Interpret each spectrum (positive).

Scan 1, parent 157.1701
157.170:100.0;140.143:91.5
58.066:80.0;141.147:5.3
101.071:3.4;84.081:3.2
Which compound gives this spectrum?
4-Amino-2,2,6,6-tetramethylpyridine, C9H20N2, [M+H]+, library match (level 2). SMILES CC1(C)CC(N)CC(C)(C)N1 Stereochemistry is not determined. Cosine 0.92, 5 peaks. Elutes at 17 s.
Peak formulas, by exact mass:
  58.066 C3H8N+ (C6H13N lost)
  84.081 C5H10N+ tetrahydropyridinium (piperidine type)
  140.143 C9H18N+ (NH3 lost)
  157.170 C9H21N2+ precursor

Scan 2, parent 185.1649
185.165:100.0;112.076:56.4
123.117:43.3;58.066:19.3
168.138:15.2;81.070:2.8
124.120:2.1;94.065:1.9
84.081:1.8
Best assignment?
Ion formula C10H21N2O+; adduct and structure open. Estimated probability 1.00. Elutes at 18 s.
Peak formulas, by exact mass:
  58.066 C3H8N+
  81.070 C6H9+
  112.076 C6H10NO+ (C4H11N lost)
  123.117 C9H15+ (CH6N2O lost)
  168.138 C10H18NO+ (NH3 lost)
  185.165 C10H21N2O+ precursor

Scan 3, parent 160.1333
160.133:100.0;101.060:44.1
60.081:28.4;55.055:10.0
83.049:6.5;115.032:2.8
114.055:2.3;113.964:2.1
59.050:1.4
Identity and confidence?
Ion formula C8H18NO2+; adduct and structure open. Estimated probability 1.00. Elutes at 19 s.
Peak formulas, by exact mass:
  55.055 C4H7+
  60.081 C3H10N+
  83.049 C5H7O+ (C3H11NO lost)
  101.060 C5H9O2+ (C3H9N lost)
  160.133 C8H18NO2+ precursor

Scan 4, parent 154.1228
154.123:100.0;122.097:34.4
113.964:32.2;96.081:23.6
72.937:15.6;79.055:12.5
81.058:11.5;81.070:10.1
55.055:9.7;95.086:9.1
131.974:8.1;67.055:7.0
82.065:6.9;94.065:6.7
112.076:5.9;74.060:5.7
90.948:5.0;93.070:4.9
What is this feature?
C9H16NO+; most likely C9H15NO as [M+H]+. No structure assigned. Estimated probability 0.91. Elutes at 19 s.
Peak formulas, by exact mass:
  55.055 C4H7+ (C5H9NO lost)
  67.055 C5H7+ (C4H9NO lost)
  74.060 C3H8NO+ (C6H8 lost)
  79.055 C6H7+ (C3H9NO lost)
  81.070 C6H9+ (C3H7NO lost)
  82.065 C5H8N+ (C4H8O lost)
  93.070 C7H9+ (C2H7NO lost)
  94.065 C6H8N+ (C3H8O lost)
  95.086 C7H11+ (C2H5NO lost)
  96.081 C6H10N+ (C3H6O lost)
  112.076 C6H10NO+ (C3H6 lost)
  122.097 C8H12N+ (CH4O lost)
  154.123 C9H16NO+ precursor

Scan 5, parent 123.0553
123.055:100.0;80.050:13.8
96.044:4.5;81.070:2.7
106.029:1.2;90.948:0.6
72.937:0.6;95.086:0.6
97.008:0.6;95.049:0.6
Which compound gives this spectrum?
[M+H]+ of C6H6N2O: Nicotinamide, NC(=O)c1cccnc1. Likely class: Pyridines and derivatives. Estimated probability 0.92. Elutes at 21 s.
Peak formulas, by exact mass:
  80.050 C5H6N+ (HNCO lost)
  96.044 C5H6NO+ (HCN lost)
  106.029 C6H4NO+ (NH3 lost)
  123.055 C6H7N2O+ precursor
Possible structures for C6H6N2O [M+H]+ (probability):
  Nicotinamide, NC(=O)c1cccnc1 (92%)
  none of these (8%)

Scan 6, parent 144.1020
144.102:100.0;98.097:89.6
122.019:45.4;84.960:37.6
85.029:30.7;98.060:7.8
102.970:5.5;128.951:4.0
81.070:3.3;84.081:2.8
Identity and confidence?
Ion formula C7H14NO2+; adduct and structure open. Estimated probability 1.00. Elutes at 21 s.
Peak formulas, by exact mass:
  85.029 C4H5O2+ (C3H9N lost)
  98.060 C5H8NO+ (C2H6O lost)
  98.097 C6H12N+ (CH2O2 lost)
  144.102 C7H14NO2+ precursor

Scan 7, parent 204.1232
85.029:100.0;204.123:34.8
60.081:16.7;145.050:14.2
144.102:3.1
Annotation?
Ion formula C9H18NO4+; adduct and structure open. Estimated probability 1.00. Elutes at 21 s.
Peak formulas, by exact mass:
  60.081 C3H10N+
  85.029 C4H5O2+
  145.050 C6H9O4+ (C3H9N lost)
  204.123 C9H18NO4+ precursor

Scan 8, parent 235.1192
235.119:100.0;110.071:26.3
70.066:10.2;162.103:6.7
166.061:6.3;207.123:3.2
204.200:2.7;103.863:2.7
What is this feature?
[M+H]+ of Cyclo(his-pro) (C11H14N4O2); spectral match. O=C1NC(Cc2cnc[nH]2)C(=O)N2CCCC12. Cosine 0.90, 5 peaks. Elutes at 22 s.
Peak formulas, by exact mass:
  70.066 C4H8N+
  110.071 C5H8N3+
  162.103 C9H12N3+ (C2H3NO2 lost)
  166.061 C7H8N3O2+ (C4H7N lost)
  207.123 C10H15N4O+ (CO lost)
  235.119 C11H15N4O2+ precursor

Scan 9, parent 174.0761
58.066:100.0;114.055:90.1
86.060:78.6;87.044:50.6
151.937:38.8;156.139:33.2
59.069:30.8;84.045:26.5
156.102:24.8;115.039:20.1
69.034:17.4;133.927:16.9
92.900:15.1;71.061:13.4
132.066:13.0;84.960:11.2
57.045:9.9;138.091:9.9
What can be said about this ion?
Ion formula C7H12NO4+; adduct and structure open. Estimated probability 1.00. Elutes at 23 s.
Peak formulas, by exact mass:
  58.066 C3H8N+
  69.034 C4H5O+
  84.045 C4H6NO+ (C3H6O3 lost)
  86.060 C4H8NO+ (C3H4O3 lost)
  87.044 C4H7O2+ (C3H5NO2 lost)
  114.055 C5H8NO2+ (C2H4O2 lost)
  115.039 C5H7O3+ (C2H5NO lost)
  132.066 C5H10NO3+ (C2H2O lost)

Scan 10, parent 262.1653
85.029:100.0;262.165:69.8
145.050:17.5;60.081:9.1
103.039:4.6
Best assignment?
CAR 5:0;O, C12H23NO5, [M+H]+; acylcarnitine by its class-specific fragments. Elutes at 26 s.
Peak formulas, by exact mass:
  60.081 C3H10N+
  85.029 C4H5O2+
  103.039 C4H7O3+
  145.050 C6H9O4+
  262.165 C12H24NO5+ precursor

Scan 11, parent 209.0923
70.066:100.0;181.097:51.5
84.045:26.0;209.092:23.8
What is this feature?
Ion formula C10H13N2O3+; adduct and structure open. Likely class: Carboxylic acids and derivatives. Estimated probability 1.00. Elutes at 28 s.
Peak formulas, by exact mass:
  70.066 C4H8N+
  84.045 C4H6NO+
  181.097 C9H13N2O2+ (CO lost)
  209.092 C10H13N2O3+ precursor
Possible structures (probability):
  1,7-diazatricyclo[7.3.0.03,7]dodecane-2,6,8-trione, O=C1C2CCC(=O)N2C(=O)C2CCCN12 as [M+H]+ (21%)
  Cyclo(Pro-Glu), O=C(O)CCC1NC(=O)C2CCCN2C1=O as [M+H-H2O]+ (10%)
  PyroGlu-Pro, O=C1CCC(C(=O)N2CCCC2C(=O)O)N1 as [M+H-H2O]+ (6%)
  none of these (63%)

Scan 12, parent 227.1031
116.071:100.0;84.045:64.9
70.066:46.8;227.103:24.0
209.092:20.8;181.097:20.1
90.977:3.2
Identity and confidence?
Neutral formula C10H14N2O4 ([M+H]+); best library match PyroGlu-Pro, SMILES O=C1CCC(C(=O)N2CCCC2C(=O)O)N1. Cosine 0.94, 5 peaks. Elutes at 33 s.
Peak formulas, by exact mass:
  70.066 C4H8N+ pyrrolinium (proline/pyrrolidine immonium)
  84.045 C4H6NO+ (piece *C1CCC(=O)N1)
  116.071 C5H10NO2+
  181.097 C9H13N2O2+ (CH2O2 lost)
  209.092 C10H13N2O3+ (H2O lost)
  227.103 C10H15N2O4+ precursor

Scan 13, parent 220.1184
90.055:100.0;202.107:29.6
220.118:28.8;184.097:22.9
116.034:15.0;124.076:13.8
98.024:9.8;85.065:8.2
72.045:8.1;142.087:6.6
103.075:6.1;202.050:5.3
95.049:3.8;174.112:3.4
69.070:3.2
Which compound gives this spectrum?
Neutral formula C9H17NO5 ([M+H]+); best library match pantothenic acid, SMILES CC(C)(CO)C(O)C(=O)NCCC(=O)O. Elutes at 34 s.
Peak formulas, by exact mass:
  69.070 C5H9+
  72.045 C3H6NO+
  85.065 C5H9O+
  90.055 C3H8NO2+
  95.049 C6H7O+
  98.024 C4H4NO2+
  103.075 C5H11O2+ (piece *C(O)C(C)(C)CO)
  116.034 C4H6NO3+ (piece *C(=O)NCCC(=O)O)
  124.076 C7H10NO+ (C2H8O4 lost)
  142.087 C7H12NO2+ (C2H6O3 lost)
  174.112 C8H16NO3+ (CH2O2 lost)
  184.097 C9H14NO3+ (2 H2O lost)
  202.107 C9H16NO4+ (H2O lost)
  220.118 C9H18NO5+ precursor

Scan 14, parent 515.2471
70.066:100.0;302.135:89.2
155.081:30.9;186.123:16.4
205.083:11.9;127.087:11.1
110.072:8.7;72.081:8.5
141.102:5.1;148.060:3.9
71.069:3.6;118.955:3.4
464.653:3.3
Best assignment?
C21H35N6O9+; most likely C21H34N6O9 as [M+H]+. No structure assigned. Likely class: Carboxylic acids and derivatives. Estimated probability 0.99. Elutes at 34 s.
Peak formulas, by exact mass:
  70.066 C4H8N+
  72.081 C4H10N+
  110.072 C5H8N3+
  127.087 C6H11N2O+
  141.102 C7H13N2O+
  155.081 C7H11N2O2+
  186.123 C8H16N3O2+
  302.135 C12H20N3O6+
Possible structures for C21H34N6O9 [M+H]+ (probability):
  CC(C)C(NC(=O)C(N)CC(N)=O)C(=O)N1CCCC1C(=O)NCC(=O)NC(CCC(=O)O)C(=O)O (in silico) (21%)
  none of these (79%)

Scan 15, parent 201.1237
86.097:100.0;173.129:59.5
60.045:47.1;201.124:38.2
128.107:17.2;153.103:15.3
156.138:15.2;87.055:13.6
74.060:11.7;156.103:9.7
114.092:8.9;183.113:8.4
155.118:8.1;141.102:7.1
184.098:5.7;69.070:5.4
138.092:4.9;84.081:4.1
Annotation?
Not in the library, but it fragments like Ser-Ile (CCC(C)C(NC(=O)C(N)CO)C(=O)O) offset by -18.0106 = -H2O. (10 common, 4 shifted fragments) That gives C9H17N2O3+. The scaffold is a hypothesis. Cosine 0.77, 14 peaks. Elutes at 36 s.
Peak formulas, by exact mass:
  60.045 C2H6NO+
  69.070 C5H9+
  74.060 C3H8NO+
  84.081 C5H10N+
  86.097 C5H12N+
  87.055 C3H7N2O+
  114.092 C6H12NO+ (C3H5NO2 lost)
  128.107 C7H14NO+ (C2H3NO2 lost)
  155.118 C8H15N2O+ (CH2O2 lost)
  173.129 C8H17N2O2+ (CO lost)
  183.113 C9H15N2O2+ (H2O lost)
  184.098 C9H14NO3+ (NH3 lost)
  201.124 C9H17N2O3+ precursor

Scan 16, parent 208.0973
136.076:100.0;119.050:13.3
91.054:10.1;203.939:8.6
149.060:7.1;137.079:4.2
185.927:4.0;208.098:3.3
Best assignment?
Ion formula C11H14NO3+; adduct and structure open. Estimated probability 1.00. Elutes at 91 s.
Peak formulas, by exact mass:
  91.054 C7H7+
  119.050 C8H7O+ (C3H7NO2 lost)
  136.076 C8H10NO+ (C3H4O2 lost)
  149.060 C9H9O2+ (C2H5NO lost)
  208.098 C11H14NO3+ precursor

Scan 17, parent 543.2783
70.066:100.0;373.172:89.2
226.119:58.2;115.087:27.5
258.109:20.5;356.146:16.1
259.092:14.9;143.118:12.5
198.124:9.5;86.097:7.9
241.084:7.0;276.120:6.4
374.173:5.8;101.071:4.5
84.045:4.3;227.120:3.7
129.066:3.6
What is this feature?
C23H39N6O9+; most likely C23H38N6O9 as [M+H]+. No structure assigned. Estimated probability 1.00. Elutes at 108 s.
Peak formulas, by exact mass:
  70.066 C4H8N+
  84.045 C4H6NO+
  86.097 C5H12N+
  101.071 C4H9N2O+
  115.087 C5H11N2O+
  143.118 C7H15N2O+
  198.124 C9H16N3O2+
  226.119 C10H16N3O3+
  241.084 C11H9N6O+
  258.109 C10H16N3O5+
  356.146 C15H22N3O7+
  373.172 C15H25N4O7+
Possible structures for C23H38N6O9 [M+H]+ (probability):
  CCC(C)C(NC(=O)CN)C(=O)N1CCCC1C(=O)NC(CCC(N)=O)C(=O)NC(CCC(=O)O)C(=O)O (in silico) (10%)
  CC(C)CC(NC(=O)CN)C(=O)N1CCCC1C(=O)NC(CCC(N)=O)C(=O)NC(CCC(=O)O)C(=O)O (in silico) (7%)
  none of these (83%)

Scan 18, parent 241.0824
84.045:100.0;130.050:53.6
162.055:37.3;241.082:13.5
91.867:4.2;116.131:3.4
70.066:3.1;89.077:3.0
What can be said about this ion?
C10H13N2O5+; most likely C10H12N2O5 as [M+H]+. No structure assigned. Likely class: Carboxylic acids and derivatives. Estimated probability 0.79. Elutes at 109 s.
Peak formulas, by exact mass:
  84.045 C4H6NO+
  130.050 C5H8NO3+
  162.055 C9H8NO2+ (CH5NO3 lost)
  241.082 C10H13N2O5+ precursor

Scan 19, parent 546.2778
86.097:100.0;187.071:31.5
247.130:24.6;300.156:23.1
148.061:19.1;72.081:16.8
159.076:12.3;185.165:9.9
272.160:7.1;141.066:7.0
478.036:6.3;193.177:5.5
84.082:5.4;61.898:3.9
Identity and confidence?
C23H40N5O10+; most likely C23H39N5O10 as [M+H]+. No structure assigned. Estimated probability 0.95. Elutes at 114 s.
Peak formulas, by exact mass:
  72.081 C4H10N+
  84.082 C5H10N+
  86.097 C5H12N+
  141.066 C6H9N2O2+
  148.061 C5H10NO4+
  159.076 C6H11N2O3+
  185.165 C10H21N2O+
  187.071 C7H11N2O4+
  272.160 C12H22N3O4+
  300.156 C13H22N3O5+
Possible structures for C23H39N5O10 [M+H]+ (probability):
  CCC(C)C(NC(=O)C(CCC(=O)O)NC(=O)CN)C(=O)NC(C(=O)NC(CCC(=O)O)C(=O)O)C(C)C (in silico) (13%)
  none of these (87%)

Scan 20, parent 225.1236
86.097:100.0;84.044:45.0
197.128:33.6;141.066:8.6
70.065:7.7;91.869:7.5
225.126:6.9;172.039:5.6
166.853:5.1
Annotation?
Ion formula C11H17N2O3+; adduct and structure open. Estimated probability 1.00. Elutes at 118 s.
Peak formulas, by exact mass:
  70.065 C4H8N+
  84.044 C4H6NO+
  86.097 C5H12N+
  141.066 C6H9N2O2+ (C5H8O lost)
  197.128 C10H17N2O2+ (CO lost)
  225.126 C11H17N2O3+ precursor
Possible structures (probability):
  Pyroglutamylleucine, CC(C)CC(NC(=O)C1CCC(=O)N1)C(=O)O as [M+H-H2O]+ (14%)
  CC(C)CC1NC(=O)C(CCC(=O)O)NC1=O as [M+H-H2O]+ (13%)
  CC(C)CC1NC(=O)C2CC(=O)CN2C1=O as [M+H]+ (in silico) (3%)
  none of these (70%)

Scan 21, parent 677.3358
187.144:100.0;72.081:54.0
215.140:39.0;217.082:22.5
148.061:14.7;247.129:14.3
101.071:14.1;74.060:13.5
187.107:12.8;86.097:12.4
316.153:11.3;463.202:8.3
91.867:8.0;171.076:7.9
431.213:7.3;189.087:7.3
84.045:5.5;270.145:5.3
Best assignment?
C28H49N6O13+; most likely C28H48N6O13 as [M+H]+. No structure assigned. Likely class: Carboxylic acids and derivatives. Estimated probability 0.99. Elutes at 140 s.
Peak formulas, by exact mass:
  72.081 C4H10N+
  74.060 C3H8NO+
  84.045 C4H6NO+
  86.097 C5H12N+
  101.071 C4H9N2O+
  148.061 C5H10NO4+
  171.076 C7H11N2O3+
  187.107 C8H15N2O3+
  187.144 C9H19N2O2+
  189.087 C7H13N2O4+
  215.140 C10H19N2O3+
  217.082 C8H13N2O5+
  247.129 C10H19N2O5+
  270.145 C12H20N3O4+
  463.202 C18H31N4O10+

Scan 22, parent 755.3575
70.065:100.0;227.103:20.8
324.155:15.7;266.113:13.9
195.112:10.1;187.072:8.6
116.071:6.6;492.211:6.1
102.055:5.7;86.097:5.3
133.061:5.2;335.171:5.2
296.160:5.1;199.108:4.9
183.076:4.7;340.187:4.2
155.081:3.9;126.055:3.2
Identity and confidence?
C32H51N8O13+; most likely C32H50N8O13 as [M+H]+. No structure assigned. Estimated probability 0.92. Elutes at 142 s.
Peak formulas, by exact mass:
  70.065 C4H8N+
  86.097 C5H12N+
  102.055 C4H8NO2+
  116.071 C5H10NO2+
  133.061 C4H9N2O3+
  183.076 C8H11N2O3+
  187.072 C7H11N2O4+
  195.112 C10H15N2O2+
  199.108 C9H15N2O3+
  324.155 C15H22N3O5+
  340.187 C16H26N3O5+

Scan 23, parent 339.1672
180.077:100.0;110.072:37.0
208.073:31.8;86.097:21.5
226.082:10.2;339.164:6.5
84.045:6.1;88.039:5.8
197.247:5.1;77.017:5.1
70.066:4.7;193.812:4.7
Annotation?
C15H23N4O5+; most likely C15H22N4O5 as [M+H]+. No structure assigned. Estimated probability 0.96. Elutes at 143 s.
Peak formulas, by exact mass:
  70.066 C4H8N+
  84.045 C4H6NO+
  86.097 C5H12N+
  88.039 C3H6NO2+
  110.072 C5H8N3+
  180.077 C8H10N3O2+
  208.073 C9H10N3O3+
  226.082 C9H12N3O4+
  339.164 C15H23N4O5+ precursor

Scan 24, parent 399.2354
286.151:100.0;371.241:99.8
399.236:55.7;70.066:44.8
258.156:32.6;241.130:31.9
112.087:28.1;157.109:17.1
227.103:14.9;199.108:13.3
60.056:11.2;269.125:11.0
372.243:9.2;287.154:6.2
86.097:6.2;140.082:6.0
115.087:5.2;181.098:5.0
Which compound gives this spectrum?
Best ion formula, uncertain: C17H31N6O5+. Estimated probability 0.54. Elutes at 153 s.
Peak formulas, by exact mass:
  70.066 C4H8N+
  86.097 C5H12N+
  112.087 C5H10N3+
  115.087 C5H11N2O+
  140.082 C6H10N3O+
  157.109 C6H13N4O+
  181.098 C9H13N2O2+
  199.108 C9H15N2O3+
  227.103 C10H15N2O4+
  241.130 C10H17N4O3+
  258.156 C10H20N5O3+
  269.125 C11H17N4O4+
  286.151 C11H20N5O4+
  371.241 C16H31N6O4+ (CO lost)
  399.236 C17H31N6O5+ precursor

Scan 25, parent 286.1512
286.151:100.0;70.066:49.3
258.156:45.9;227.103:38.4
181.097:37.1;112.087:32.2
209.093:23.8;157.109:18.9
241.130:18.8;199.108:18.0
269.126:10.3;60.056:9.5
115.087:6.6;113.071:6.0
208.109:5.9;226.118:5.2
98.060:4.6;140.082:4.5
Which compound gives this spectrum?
Ion formula C11H20N5O4+; adduct and structure open. Estimated probability 0.98. Elutes at 154 s.
Peak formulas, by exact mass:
  70.066 C4H8N+
  98.060 C5H8NO+
  112.087 C5H10N3+
  113.071 C5H9N2O+
  115.087 C5H11N2O+
  140.082 C6H10N3O+
  157.109 C6H13N4O+
  181.097 C9H13N2O2+
  199.108 C9H15N2O3+ (C2H5N3O lost)
  208.109 C10H14N3O2+ (CH6N2O2 lost)
  209.093 C10H13N2O3+ (CH7N3O lost)
  226.118 C10H16N3O3+ (CH4N2O lost)
  227.103 C10H15N2O4+ (CH5N3 lost)
  241.130 C10H17N4O3+ (CH3NO lost)
  258.156 C10H20N5O3+ (CO lost)
  286.151 C11H20N5O4+ precursor

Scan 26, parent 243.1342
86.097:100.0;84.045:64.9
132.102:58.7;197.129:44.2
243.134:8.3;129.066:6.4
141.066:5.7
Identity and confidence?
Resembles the [M+H]+ spectrum of Pyroglutamylvaline (CC(C)C(NC(=O)C1CCC(=O)N1)C(=O)O, m/z 229.1183); the precursor differs by +CH2. (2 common, 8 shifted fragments) Ion C11H19N2O4+, neutral C11H18N2O4. Suggests one more CH2 (methylated form or homolog). Treat the relationship as a lead only. Elutes at 154 s.
Peak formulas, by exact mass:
  84.045 C4H6NO+
  86.097 C5H12N+
  129.066 C5H9N2O2+
  132.102 C6H14NO2+
  197.129 C10H17N2O2+ (CH2O2 lost)
  243.134 C11H19N2O4+ precursor

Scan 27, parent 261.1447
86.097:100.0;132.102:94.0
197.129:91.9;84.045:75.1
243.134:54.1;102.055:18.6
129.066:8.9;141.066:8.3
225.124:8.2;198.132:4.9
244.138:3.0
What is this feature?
C11H21N2O5+; most likely C11H20N2O5 as [M+H]+. No structure assigned. Estimated probability 0.99. Elutes at 155 s.
Peak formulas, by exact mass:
  84.045 C4H6NO+
  86.097 C5H12N+
  102.055 C4H8NO2+
  129.066 C5H9N2O2+
  132.102 C6H14NO2+
  141.066 C6H9N2O2+
  197.129 C10H17N2O2+ (CH2O2 + H2O lost)
  225.124 C11H17N2O3+ (2 H2O lost)
  243.134 C11H19N2O4+ (H2O lost)
Possible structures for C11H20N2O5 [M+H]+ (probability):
  glutamylisoleucine, CCC(C)C(NC(=O)C(N)CCC(=O)O)C(=O)O (43%)
  Glu-Leu, CC(C)CC(NC(=O)C(N)CCC(=O)O)C(=O)O (3%)
  gamma-Glu-Ile, CCC(C)C(NC(=O)CCC(N)C(=O)O)C(=O)O (3%)
  none of these (51%)

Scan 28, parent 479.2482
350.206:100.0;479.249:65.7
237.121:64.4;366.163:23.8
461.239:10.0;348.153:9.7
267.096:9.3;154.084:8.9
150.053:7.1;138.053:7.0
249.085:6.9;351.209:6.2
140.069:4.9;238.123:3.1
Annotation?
C21H36N4NaO7+; most likely C21H36N4O7 as [M+Na]+. No structure assigned. Estimated probability 0.99. Elutes at 157 s.
Peak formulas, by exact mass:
  138.053 C5H9NNaO2+
  140.069 C5H11NNaO2+
  150.053 C6H9NNaO2+
  154.084 C6H13NNaO2+
  237.121 C10H18N2NaO3+
  249.085 C10H14N2NaO4+
  267.096 C10H16N2NaO5+
  348.153 C15H23N3NaO5+
  350.206 C16H29N3NaO4+
  366.163 C15H25N3NaO6+
  461.239 C21H34N4NaO6+ (H2O lost)
  479.249 C21H36N4NaO7+ precursor

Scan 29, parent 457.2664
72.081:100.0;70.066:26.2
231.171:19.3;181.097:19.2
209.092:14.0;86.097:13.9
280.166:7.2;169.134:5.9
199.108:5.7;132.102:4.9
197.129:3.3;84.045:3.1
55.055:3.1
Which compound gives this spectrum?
C21H37N4O7+; most likely C21H36N4O7 as [M+H]+. No structure assigned. Estimated probability 1.00. Elutes at 158 s.
Peak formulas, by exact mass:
  70.066 C4H8N+
  72.081 C4H10N+
  86.097 C5H12N+
  132.102 C6H14NO2+
  169.134 C9H17N2O+
  181.097 C9H13N2O2+
  199.108 C9H15N2O3+
  209.092 C10H13N2O3+
  231.171 C11H23N2O3+
  280.166 C14H22N3O3+
Possible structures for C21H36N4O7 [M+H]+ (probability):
  CC(C)CC(NC(=O)C(NC(=O)C1CCCN1C(=O)C(N)CCC(=O)O)C(C)C)C(=O)O (in silico) (13%)
  CCC(C)C(NC(=O)C(NC(=O)C1CCCN1C(=O)C(N)CCC(=O)O)C(C)C)C(=O)O (in silico) (6%)
  none of these (81%)

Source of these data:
Source: Pseudomonas psychrophila
MS platform: Q Exactive
Preparation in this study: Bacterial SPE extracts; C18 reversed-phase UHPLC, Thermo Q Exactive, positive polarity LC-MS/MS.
Method: C18 RP, positive, Q Exactive
Project: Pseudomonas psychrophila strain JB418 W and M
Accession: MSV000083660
